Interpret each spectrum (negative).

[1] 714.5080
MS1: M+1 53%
strong (>30%): 253.2174 [C16H29O2-] 281.2483 [C18H33O2-]
medium (5-30%): 78.9592 [O3P-]
weak (<5%): 140.0124 [C2H7NO4P-] 196.0382 [C5H11NO5P-] 279.2341 [C18H31O2-]
ID: PE 16:1_18:1, C39H74NO8P, [M-H]-; phosphatidylethanolamine by its class-specific fragments. Chain lengths come from the fragments; sn-positions and double-bond positions are open. Retention time: 2.9 min. Collision energy 77.

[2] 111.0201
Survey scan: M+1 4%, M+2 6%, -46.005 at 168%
strong (>30%): 41.9986 [CNO-] 111.0203 [C4H3N2O2- precursor]
medium (5-30%): 48.9297 63.0948 93.9489 104.9342
ID: Ion formula C4H3N2O2-; adduct and structure open. Confidence 1.00. Retention time: 2.8 min. Collision energy 77.

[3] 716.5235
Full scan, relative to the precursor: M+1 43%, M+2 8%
strong (>30%): 255.2333 [C16H31O2-] 281.2488 [C18H33O2-]
medium (5-30%): 78.9593 [O3P-] 253.2179 [C16H29O2-]
weak (<5%): 196.0387 [C5H11NO5P-]
ID: Lipid: PE 16:0_18:1 (C39H76NO8P, [M-H]-). Double-bond positions are not determined. Retention time: 2.9 min. Collision energy 77.

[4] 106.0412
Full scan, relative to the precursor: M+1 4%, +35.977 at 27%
strong (>30%): 106.0413 [C5H4N3- precursor]
medium (5-30%): 41.0146 65.0146 [C3HN2-]
weak (<5%): 64.0193 [C4H2N-]
ID: Likely formula C5H5N3 ([M-H]-, ion C5H4N3-). Confidence 0.90. Retention time: 2.9 min. Collision energy 77.
Ranked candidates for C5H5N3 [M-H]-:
5-ethynyl-1H-imidazol-2-amine, C#Cc1cnc(N)[nH]1 (0.11)
CC(CC#N)=NC#N (in silico) (0.04)
none of these (0.85)

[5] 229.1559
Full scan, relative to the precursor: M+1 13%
strong (>30%): 116.0716 [C5H10NO2-] 185.1661 [C10H21N2O-] 229.1562 [C11H21N2O3- precursor]
medium (5-30%): 82.0667 [C5H8N-] 87.8878 125.1352 130.0875 [C6H12NO2-] 166.9238
ID: Likely formula C11H22N2O3 ([M-H]-, ion C11H21N2O3-). Likely class: Carboxylic acids and derivatives. Confidence 0.96. Retention time: 2.9 min. Collision energy 77.
Ranked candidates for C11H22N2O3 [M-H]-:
Valylleucine, CC(C)CC(NC(=O)C(N)C(C)C)C(=O)O (0.24)
ValylIsoleucine, CCC(C)C(NC(=O)C(N)C(C)C)C(=O)O (0.15)
Leucylvaline, CC(C)CC(N)C(=O)NC(C(=O)O)C(C)C (0.03)
none of these (0.58)

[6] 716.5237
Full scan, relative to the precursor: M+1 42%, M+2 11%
strong (>30%): 255.2327 [C16H31O2-] 281.2487 [C18H33O2-]
medium (5-30%): 78.9592 [O3P-] 140.0120 [C2H7NO4P-] 253.2172 [C16H29O2-]
weak (<5%): 254.2212
ID: [M-H]- of PE 16:0_18:1, C39H76NO8P (rule-based lipid annotation). Double-bond positions are not determined. Retention time: 2.8 min. Collision energy 77.

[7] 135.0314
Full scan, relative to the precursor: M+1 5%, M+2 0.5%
strong (>30%): 92.0256 [C4H2N3-] 135.0315 [C5H3N4O- precursor]
medium (5-30%): 65.0146 [C3HN2-]
weak (<5%): 66.0098
ID: Ion formula C5H3N4O-; adduct and structure open. Likely class: Imidazopyrimidines. Confidence 1.00. Retention time: 2.9 min. Collision energy 77.

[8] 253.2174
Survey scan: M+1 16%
strong (>30%): 253.2176 [C16H29O2- precursor]
medium (5-30%): 209.1547 [C13H21O2-]
weak (<5%): 64.0868 125.8500
ID: Ion formula C16H29O2-; adduct and structure open. May be an in-source fragment. Confidence 1.00. Retention time: 2.8 min. Collision energy 77.

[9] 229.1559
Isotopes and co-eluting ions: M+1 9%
strong (>30%): 116.0723 [C5H10NO2-] 185.1662 [C10H21N2O-] 229.1560 [C11H21N2O3- precursor]
medium (5-30%): 130.0882 [C6H12NO2-] 139.1266
ID: Likely formula C11H22N2O3 ([M-H]-, ion C11H21N2O3-). Likely class: Carboxylic acids and derivatives. Confidence 0.99. Retention time: 2.9 min. Collision energy 77.
Ranked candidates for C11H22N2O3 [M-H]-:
Valylleucine, CC(C)CC(NC(=O)C(N)C(C)C)C(=O)O (0.24)
ValylIsoleucine, CCC(C)C(NC(=O)C(N)C(C)C)C(=O)O (0.15)
Leucylvaline, CC(C)CC(N)C(=O)NC(C(=O)O)C(C)C (0.03)
none of these (0.58)

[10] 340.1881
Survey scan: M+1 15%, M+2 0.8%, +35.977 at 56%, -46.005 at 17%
strong (>30%): 116.0719 [C5H10NO2-] 223.1092 [C11H15N2O3-] 296.1990 [C15H26N3O3-] 340.1879 [C16H26N3O5- precursor]
medium (5-30%): 82.0300 [C4H4NO-] 127.0512 [C5H7N2O2-] 130.0877 [C6H12NO2-] 155.0839 179.1190 [C10H15N2O-] 180.1032 [C10H14NO2-] 183.1150 [C9H15N2O2-] 185.1668 [C10H21N2O-] 197.1300 [C10H17N2O2-] 209.0933 [C10H13N2O3-] 239.1281
weak (<5%): 112.0409 [C5H6NO2-] 195.1507 [C11H19N2O-]
ID: Ion formula C16H26N3O5-; adduct and structure open. Confidence 0.99. Retention time: 2.8 min. Collision energy 77.

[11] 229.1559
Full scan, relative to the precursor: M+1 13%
strong (>30%): 130.0877 [C6H12NO2-] 185.1669 [C10H21N2O-] 229.1571 [C11H21N2O3- precursor]
medium (5-30%): 116.0720 [C5H10NO2-] 199.0328
ID: Likely formula C11H22N2O3 ([M-H]-, ion C11H21N2O3-). Likely class: Carboxylic acids and derivatives. Confidence 0.99. Retention time: 2.8 min. Collision energy 77.
Ranked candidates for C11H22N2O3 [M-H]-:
Valylleucine, CC(C)CC(NC(=O)C(N)C(C)C)C(=O)O (0.24)
ValylIsoleucine, CCC(C)C(NC(=O)C(N)C(C)C)C(=O)O (0.15)
Leucylvaline, CC(C)CC(N)C(=O)NC(C(=O)O)C(C)C (0.03)
none of these (0.58)

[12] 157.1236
strong (>30%): 59.0139 [C2H3O2-] 157.1230 [C9H17O2- precursor]
medium (5-30%): 96.1036
ID: Likely formula C9H18O2 ([M-H]-, ion C9H17O2-). Confidence 0.99. Retention time: 2.9 min. Collision energy 77.
Ranked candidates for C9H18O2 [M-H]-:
Heptyl acetate, CCCCCCCOC(C)=O (0.08)
3,5,5-trimethyl-hexanoic acid, CC(CC(=O)O)CC(C)(C)C (0.06)
4-Methyl-octanoic Acid, CCCCC(C)CCC(=O)O (0.03)
none of these (0.83)

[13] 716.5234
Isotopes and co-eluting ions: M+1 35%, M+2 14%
strong (>30%): 255.2332 [C16H31O2-] 281.2486 [C18H33O2-]
medium (5-30%): 78.9590 [O3P-] 140.0122 [C2H7NO4P-] 253.2166 [C16H29O2-]
weak (<5%): 254.2214
ID: Fragments are those of a phosphatidylethanolamine. Mass fits PE 16:0_18:1, C39H76NO8P, as [M-H]-. Double-bond positions are not determined. Retention time: 2.8 min. Collision energy 77.

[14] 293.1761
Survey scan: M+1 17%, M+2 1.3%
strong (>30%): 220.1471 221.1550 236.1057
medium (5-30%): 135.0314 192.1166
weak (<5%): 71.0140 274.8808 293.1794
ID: Unassigned. Retention time: 2.9 min. Collision energy 77.

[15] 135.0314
strong (>30%): 92.0255 [C4H2N3-] 135.0315 [C5H3N4O- precursor]
medium (5-30%): 65.0147 [C3HN2-] 66.0099
weak (<5%): 99.9259
ID: Ion formula C5H3N4O-; adduct and structure open. Likely class: Imidazopyrimidines. Confidence 1.00. Retention time: 2.9 min. Collision energy 77.

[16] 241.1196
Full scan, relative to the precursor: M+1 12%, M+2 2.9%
strong (>30%): 197.1295 [C10H17N2O2-] 241.1198 [C11H17N2O4- precursor]
medium (5-30%): 62.9658 70.1022 82.0303 [C4H4NO-] 129.1727
ID: Likely formula C11H18N2O4 ([M-H]-, ion C11H17N2O4-). Confidence 0.91. Retention time: 2.9 min. Collision energy 77.
Ranked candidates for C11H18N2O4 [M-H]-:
Pyroglutamylleucine, CC(C)CC(NC(=O)C1CCC(=O)N1)C(=O)O (0.43)
none of these (0.57)

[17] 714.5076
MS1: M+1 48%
strong (>30%): 253.2173 [C16H29O2-] 281.2487 [C18H33O2-]
medium (5-30%): 78.9591 [O3P-] 140.0123 [C2H7NO4P-]
weak (<5%): 196.0378 [C5H11NO5P-] 279.2313
ID: Fragments are those of a phosphatidylethanolamine. Mass fits PE 16:1_18:1, C39H74NO8P, as [M-H]-. Retention time: 2.8 min. Collision energy 77.

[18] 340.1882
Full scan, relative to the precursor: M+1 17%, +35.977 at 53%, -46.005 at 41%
strong (>30%): 116.0720 [C5H10NO2-] 223.1089 [C11H15N2O3-] 296.1981 [C15H26N3O3-] 340.1883 [C16H26N3O5- precursor]
medium (5-30%): 82.0298 [C4H4NO-] 127.0517 [C5H7N2O2-] 130.0877 [C6H12NO2-] 155.0837 [C7H11N2O2-] 173.7919 180.1036 [C10H14NO2-] 181.0253 [C7H5N2O4-] 183.1150 [C9H15N2O2-] 185.1671 [C10H21N2O-] 195.1162 209.0911 213.8726 239.1270
ID: Ion formula C16H26N3O5-; adduct and structure open. Confidence 0.99. Retention time: 2.8 min. Collision energy 77.

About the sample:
Organism or sample type: Escherichia coli
Mass spectrometer: Thermo Orbitrap Exploris 240
Run details: time: 0 h; material: bacterial cell pellet; dose: 4x MIC; strain: clinical isolate
Title: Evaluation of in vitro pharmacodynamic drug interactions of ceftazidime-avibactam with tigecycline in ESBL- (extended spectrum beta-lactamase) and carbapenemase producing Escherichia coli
